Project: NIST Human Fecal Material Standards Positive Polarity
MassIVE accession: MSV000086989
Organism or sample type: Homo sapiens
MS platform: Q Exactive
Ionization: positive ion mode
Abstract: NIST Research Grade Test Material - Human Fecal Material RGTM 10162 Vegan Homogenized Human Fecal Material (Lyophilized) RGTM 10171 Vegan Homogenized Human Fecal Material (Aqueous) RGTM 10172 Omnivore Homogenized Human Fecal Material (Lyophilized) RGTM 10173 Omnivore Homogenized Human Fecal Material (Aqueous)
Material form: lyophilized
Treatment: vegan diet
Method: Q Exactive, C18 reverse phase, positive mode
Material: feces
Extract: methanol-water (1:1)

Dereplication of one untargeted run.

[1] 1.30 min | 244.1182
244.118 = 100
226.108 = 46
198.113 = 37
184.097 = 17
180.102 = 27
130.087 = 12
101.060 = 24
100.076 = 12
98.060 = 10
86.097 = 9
Composition C11H18NO5+; not identified further. Confidence 0.99.

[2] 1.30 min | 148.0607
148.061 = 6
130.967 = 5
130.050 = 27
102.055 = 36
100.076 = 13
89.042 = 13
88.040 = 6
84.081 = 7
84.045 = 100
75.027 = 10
Neutral losses: H2O (water) to 130.050, CH2O2 (formic acid (or H2O + CO)) to 102.055. Formula C5H9NO4, ion [M+H]+. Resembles glutamic acid (NC(CCC(=O)O)C(=O)O) but not peak for peak; possibly an isomer.

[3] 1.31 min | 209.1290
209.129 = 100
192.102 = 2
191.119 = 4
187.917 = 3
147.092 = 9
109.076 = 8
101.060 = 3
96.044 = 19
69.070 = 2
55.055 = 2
Composition C11H17N2O2+; not identified further. Confidence 0.92.

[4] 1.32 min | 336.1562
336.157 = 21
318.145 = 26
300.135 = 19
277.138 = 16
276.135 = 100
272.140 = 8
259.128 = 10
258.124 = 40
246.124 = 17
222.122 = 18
Likely formula C16H21N3O5 ([M+H]+, ion C16H22N3O5+). Confidence 0.93.

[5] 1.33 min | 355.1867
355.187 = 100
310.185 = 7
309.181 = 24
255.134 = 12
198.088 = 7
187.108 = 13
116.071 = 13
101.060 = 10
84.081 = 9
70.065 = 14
Likely formula C17H26N2O6 ([M+H]+, ion C17H27N2O6+). Confidence 0.84.
Structure candidates for C17H26N2O6 [M+H]+, most likely first: 0.44 CC(C)CC1C(=O)N2CCCC2C2(O)OC(C(=O)O)(C(C)C)C(=O)N12; 0.05 CC(CC(C)C(=O)N1CCCC1C(=O)O)C(=O)N1CCCC1C(=O)O; 0.51 other

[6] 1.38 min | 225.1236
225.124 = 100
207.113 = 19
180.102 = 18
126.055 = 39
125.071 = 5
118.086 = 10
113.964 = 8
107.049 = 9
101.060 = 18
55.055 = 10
Composition C11H17N2O3+; not identified further. Confidence 0.99.

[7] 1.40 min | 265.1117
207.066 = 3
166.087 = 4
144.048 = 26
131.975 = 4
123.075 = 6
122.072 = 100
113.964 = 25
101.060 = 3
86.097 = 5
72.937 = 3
Composition C12H17N4OS+; not identified further. Likely class: Diazines. Confidence 1.00.

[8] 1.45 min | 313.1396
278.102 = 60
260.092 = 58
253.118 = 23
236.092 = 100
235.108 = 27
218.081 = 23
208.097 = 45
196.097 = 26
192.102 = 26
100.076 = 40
Likely formula C14H20N2O6 ([M+H]+, ion C14H21N2O6+). Confidence 0.81.

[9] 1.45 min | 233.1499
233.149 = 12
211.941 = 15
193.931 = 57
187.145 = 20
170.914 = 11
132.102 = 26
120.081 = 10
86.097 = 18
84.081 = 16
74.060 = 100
Assigned ions: 187.145 C9H19N2O2+, 132.102 C6H14NO2+, 74.060 C3H8NO+. Likely formula C10H20N2O4 ([M+H]+, ion C10H21N2O4+). Likely class: Carboxylic acids and derivatives. Confidence 0.95.
Structure candidates for C10H20N2O4 [M+H]+, most likely first: 0.17 Threonylleucine, CC(C)CC(NC(=O)C(N)C(C)O)C(=O)O; 0.05 Thr-Ile, CCC(C)C(NC(=O)C(N)C(C)O)C(=O)O; 0.78 other

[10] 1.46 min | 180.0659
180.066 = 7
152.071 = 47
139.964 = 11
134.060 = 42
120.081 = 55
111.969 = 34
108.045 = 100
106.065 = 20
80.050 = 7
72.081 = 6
Fragments: 152.071 C8H10NO2+, 134.060 C8H8NO+, 108.045 C6H6NO+, 106.065 C7H8N+, 80.050 C5H6N+. Composition C9H10NO3+; not identified further. Confidence 0.99.
Structure candidates, most likely first: 0.12 2-[2-formyl-5-(hydroxymethyl)pyrrol-1-yl]propanoic acid, CC(C(=O)O)n1c(C=O)ccc1CO as [M+H-H2O]+ (in silico); 0.08 CC1C(=O)OCc2ccc(C=O)n21 as [M+H]+; 0.80 other

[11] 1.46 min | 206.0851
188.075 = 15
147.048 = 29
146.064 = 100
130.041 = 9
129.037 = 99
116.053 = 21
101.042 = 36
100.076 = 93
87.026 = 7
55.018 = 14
Fragment formulas: 146.064 C6H12NOS+, 129.037 C6H9OS+, 100.076 C5H10NO+. Likely formula C8H15NO3S ([M+H]+, ion C8H16NO3S+). Confidence 0.92.
Structure candidates for C8H15NO3S [M+H]+, most likely first: 0.12 3-[(2R)-2-acetamidopropyl]sulfanylpropanoic acid, CC(=O)NC(C)CSCCC(=O)O; 0.08 3-(3-acetamidopropylsulfanyl)propanoic acid, CC(=O)NCCCSCCC(=O)O; 0.80 other

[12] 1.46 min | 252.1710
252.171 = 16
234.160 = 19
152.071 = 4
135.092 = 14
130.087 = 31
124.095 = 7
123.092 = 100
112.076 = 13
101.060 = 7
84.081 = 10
Composition C13H22N3O2+; not identified further. Confidence 0.90.

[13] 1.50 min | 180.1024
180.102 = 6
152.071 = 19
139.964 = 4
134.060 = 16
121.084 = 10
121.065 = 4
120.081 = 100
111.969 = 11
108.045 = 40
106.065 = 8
Likely formula C10H13NO2 ([M+H]+, ion C10H14NO2+). Confidence 0.95.

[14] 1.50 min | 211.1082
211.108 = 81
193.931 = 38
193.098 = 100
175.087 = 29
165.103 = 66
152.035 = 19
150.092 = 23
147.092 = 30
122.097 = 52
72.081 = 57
Assigned ions: 193.098 C10H13N2O2+, 175.087 C10H11N2O+, 165.103 C9H13N2O+, 147.092 C9H11N2+, 122.097 C8H12N+, 72.081 C4H10N+. Likely formula C10H14N2O3 ([M+H]+, ion C10H15N2O3+). Confidence 0.80.
Structure candidates for C10H14N2O3 [M+H]+, most likely first: 0.17 NCCCCn1c(C=O)ccc1C(=O)O (in silico); 0.83 other

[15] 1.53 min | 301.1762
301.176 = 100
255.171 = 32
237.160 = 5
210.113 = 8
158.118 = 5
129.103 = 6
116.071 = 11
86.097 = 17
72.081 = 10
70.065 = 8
Main product ions: 255.171 C13H23N2O3+, 210.113 C11H16NO3+, 116.071 C5H10NO2+, 86.097 C5H12N+, 72.081 C4H10N+, 70.065 C4H8N+. Composition C14H25N2O5+; not identified further. Likely class: Carboxylic acids and derivatives. Confidence 0.96.
Structure candidates for C14H24N2O5 [M+H]+, most likely first: 0.11 CC(C)CC(NC(C)C(=O)N1CCCC1C(=O)O)C(=O)O; 0.89 other

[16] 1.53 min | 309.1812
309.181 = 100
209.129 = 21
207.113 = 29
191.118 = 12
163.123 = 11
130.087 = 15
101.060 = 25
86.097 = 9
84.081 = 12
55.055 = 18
Composition C16H25N2O4+; not identified further. Confidence 0.96.

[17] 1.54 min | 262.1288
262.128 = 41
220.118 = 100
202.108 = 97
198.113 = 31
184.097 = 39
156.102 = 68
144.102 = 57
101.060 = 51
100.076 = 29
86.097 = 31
Likely formula C11H19NO6 ([M+H]+, ion C11H20NO6+). Confidence 0.97.

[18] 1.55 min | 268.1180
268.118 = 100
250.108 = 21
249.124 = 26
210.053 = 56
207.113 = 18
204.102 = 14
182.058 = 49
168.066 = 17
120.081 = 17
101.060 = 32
Best ion formula, uncertain: C13H18NO5+. Confidence 0.52.

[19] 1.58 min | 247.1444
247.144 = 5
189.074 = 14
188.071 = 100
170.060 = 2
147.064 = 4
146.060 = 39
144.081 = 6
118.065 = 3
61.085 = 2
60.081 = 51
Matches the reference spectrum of Hypaphorine. Formula C14H18N2O2, ion [M+H]+, structure c1ccc2[nH]cc(CC(C(=O)[O-])[N+](C)(C)C)c2c1.

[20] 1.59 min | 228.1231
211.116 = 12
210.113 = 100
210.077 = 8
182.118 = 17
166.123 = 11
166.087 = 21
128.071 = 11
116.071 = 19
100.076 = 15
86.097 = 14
Likely formula C11H17NO4 ([M+H]+, ion C11H18NO4+). Confidence 0.87.

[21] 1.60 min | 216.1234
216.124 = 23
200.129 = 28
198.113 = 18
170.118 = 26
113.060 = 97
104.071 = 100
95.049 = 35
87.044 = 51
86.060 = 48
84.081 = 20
Main product ions: 170.118 C9H16NO2+, 113.060 C6H9O2+, 104.071 C4H10NO2+, 95.049 C6H7O+, 87.044 C4H7O2+, 86.060 C4H8NO+. Composition C10H18NO4+; not identified further. Confidence 1.00.

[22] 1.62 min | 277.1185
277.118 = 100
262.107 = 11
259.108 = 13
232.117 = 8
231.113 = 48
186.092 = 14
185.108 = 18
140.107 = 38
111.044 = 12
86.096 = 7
Main product ions: 231.113 C13H15N2O2+, 185.108 C12H13N2+, 140.107 C8H14NO+. Likely formula C14H16N2O4 ([M+H]+, ion C14H17N2O4+). Confidence 0.74.

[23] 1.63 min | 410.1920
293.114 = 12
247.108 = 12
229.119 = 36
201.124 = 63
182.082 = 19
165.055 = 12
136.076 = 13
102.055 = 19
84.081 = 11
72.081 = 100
Main product ions: 229.119 C10H17N2O4+, 201.124 C9H17N2O3+, 182.082 C9H12NO3+, 136.076 C8H10NO+, 102.055 C4H8NO2+, 72.081 C4H10N+. Likely formula C19H27N3O7 ([M+H]+, ion C19H28N3O7+). Confidence 0.98.
Structure candidates for C19H27N3O7 [M+H]+, most likely first: 0.44 Val-Glu-Tyr, CC(C)C(N)C(=O)NC(CCC(=O)O)C(=O)NC(Cc1ccc(O)cc1)C(=O)O; 0.05 Glu-Val-Tyr, CC(C)C(NC(=O)C(N)CCC(=O)O)C(=O)NC(Cc1ccc(O)cc1)C(=O)O; 0.51 other

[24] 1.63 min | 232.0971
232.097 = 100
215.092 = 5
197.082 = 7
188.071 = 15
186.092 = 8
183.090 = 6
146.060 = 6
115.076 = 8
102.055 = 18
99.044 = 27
Fragment formulas: 188.071 C11H10NO2+, 102.055 C4H8NO2+, 99.044 C5H7O2+. Composition C13H14NO3+; not identified further. Confidence 0.92.

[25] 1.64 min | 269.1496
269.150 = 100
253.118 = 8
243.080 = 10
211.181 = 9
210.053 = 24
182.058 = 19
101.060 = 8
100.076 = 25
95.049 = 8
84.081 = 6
Composition C13H21N2O4+; not identified further. This ion alone may not settle the call. Confidence 0.94.

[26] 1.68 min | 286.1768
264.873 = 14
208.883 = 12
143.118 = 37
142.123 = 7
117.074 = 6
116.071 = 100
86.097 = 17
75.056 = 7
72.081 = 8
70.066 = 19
Main product ions: 143.118 C7H15N2O+, 116.071 C5H10NO2+, 86.097 C5H12N+, 70.066 C4H8N+. Likely formula C13H23N3O4 ([M+H]+, ion C13H24N3O4+). Confidence 0.94.
Structure candidates for C13H23N3O4 [M+H]+, most likely first: 0.51 Ala-Val-Pro, CC(N)C(=O)NC(C(=O)N1CCCC1C(=O)O)C(C)C; 0.04 Val-Ala-Pro, CC(NC(=O)C(N)C(C)C)C(=O)N1CCCC1C(=O)O; 0.04 CC(C)CC(N)C(=O)NCC(=O)N1CCCC1C(=O)O; 0.41 other

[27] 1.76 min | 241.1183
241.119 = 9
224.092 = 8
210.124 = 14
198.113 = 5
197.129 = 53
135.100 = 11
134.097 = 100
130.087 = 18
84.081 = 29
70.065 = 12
Assigned ions: 224.092 C11H14NO4+, 197.129 C10H17N2O2+, 134.097 C9H12N+, 130.087 C6H12NO2+, 84.081 C5H10N+, 70.065 C4H8N+. Composition C11H17N2O4+; not identified further. Likely class: Carboxylic acids and derivatives. Confidence 0.99.

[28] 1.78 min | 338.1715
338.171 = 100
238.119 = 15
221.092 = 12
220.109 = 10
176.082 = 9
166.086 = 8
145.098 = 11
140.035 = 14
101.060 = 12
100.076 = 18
Best ion formula, uncertain: C16H24N3O5+. Confidence 0.53.

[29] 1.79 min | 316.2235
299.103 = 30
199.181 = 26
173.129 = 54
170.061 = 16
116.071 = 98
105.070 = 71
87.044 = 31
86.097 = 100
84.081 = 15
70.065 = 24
Main product ions: 173.129 C8H17N2O2+, 116.071 C5H10NO2+, 105.070 C8H9+, 86.097 C5H12N+. Likely formula C15H29N3O4 ([M+H]+, ion C15H30N3O4+). Confidence 0.91.

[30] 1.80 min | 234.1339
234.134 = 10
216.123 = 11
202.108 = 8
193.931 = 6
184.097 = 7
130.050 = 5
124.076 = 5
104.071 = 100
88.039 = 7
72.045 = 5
Fragments: 216.123 C10H18NO4+, 202.108 C9H16NO4+, 104.071 C4H10NO2+, 88.039 C3H6NO2+. Composition C10H20NO5+; not identified further. Likely class: Carboxylic acids and derivatives. Confidence 1.00.

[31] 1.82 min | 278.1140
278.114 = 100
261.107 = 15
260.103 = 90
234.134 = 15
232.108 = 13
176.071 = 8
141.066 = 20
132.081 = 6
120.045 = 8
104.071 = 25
Composition C13H16N3O4+; not identified further. Confidence 0.99.

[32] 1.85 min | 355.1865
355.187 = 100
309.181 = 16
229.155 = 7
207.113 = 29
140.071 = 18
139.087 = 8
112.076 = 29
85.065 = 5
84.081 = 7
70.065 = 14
Likely formula C17H26N2O6 ([M+H]+, ion C17H27N2O6+). Confidence 0.77.

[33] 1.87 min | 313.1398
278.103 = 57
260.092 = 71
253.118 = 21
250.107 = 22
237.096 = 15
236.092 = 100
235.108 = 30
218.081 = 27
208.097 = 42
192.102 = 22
Likely formula C14H20N2O6 ([M+H]+, ion C14H21N2O6+). Confidence 0.83.

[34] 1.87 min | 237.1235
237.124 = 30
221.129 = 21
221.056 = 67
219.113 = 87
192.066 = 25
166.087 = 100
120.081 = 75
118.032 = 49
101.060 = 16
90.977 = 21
Composition C12H17N2O3+; not identified further. Confidence 1.00.

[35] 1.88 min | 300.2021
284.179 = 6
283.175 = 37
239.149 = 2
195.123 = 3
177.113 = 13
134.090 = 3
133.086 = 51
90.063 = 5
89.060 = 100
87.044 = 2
Fragment formulas: 283.175 C12H27O7+, 133.086 C6H13O3+, 89.060 C4H9O2+. [M+NH4]+ of C12H26O7: Hexaethylene glycol, OCCOCCOCCOCCOCCOCCO. Confidence 0.94.
Structure candidates for C12H26O7 [M+NH4]+, most likely first: 0.94 Hexaethylene glycol, OCCOCCOCCOCCOCCOCCO; 0.06 other

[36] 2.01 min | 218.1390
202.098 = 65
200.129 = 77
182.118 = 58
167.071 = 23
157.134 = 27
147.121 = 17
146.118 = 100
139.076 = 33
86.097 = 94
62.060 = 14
Composition C10H20NO4+; not identified further. Confidence 1.00.

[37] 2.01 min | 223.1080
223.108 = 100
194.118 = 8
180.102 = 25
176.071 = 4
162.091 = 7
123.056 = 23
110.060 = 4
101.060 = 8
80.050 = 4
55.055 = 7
Fragments: 180.102 C10H14NO2+, 123.056 C6H7N2O+, 101.060 C5H9O2+. Composition C11H15N2O3+; not identified further. Confidence 0.95.

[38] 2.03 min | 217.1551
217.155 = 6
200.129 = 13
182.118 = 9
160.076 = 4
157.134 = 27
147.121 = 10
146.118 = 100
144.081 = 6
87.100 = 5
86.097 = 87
Fragments: 200.129 C10H18NO3+, 157.134 C8H17N2O+, 146.118 C7H16NO2+, 86.097 C5H12N+. Likely formula C10H20N2O3 ([M+H]+, ion C10H21N2O3+). Confidence 0.99.
Structure candidates for C10H20N2O3 [M+H]+, most likely first: 0.07 COC(=O)C(CC(C)C)NC(=O)C(C)N (in silico); 0.03 CCC(C)C(NC(=O)C(C)N)C(=O)OC (in silico); 0.90 other
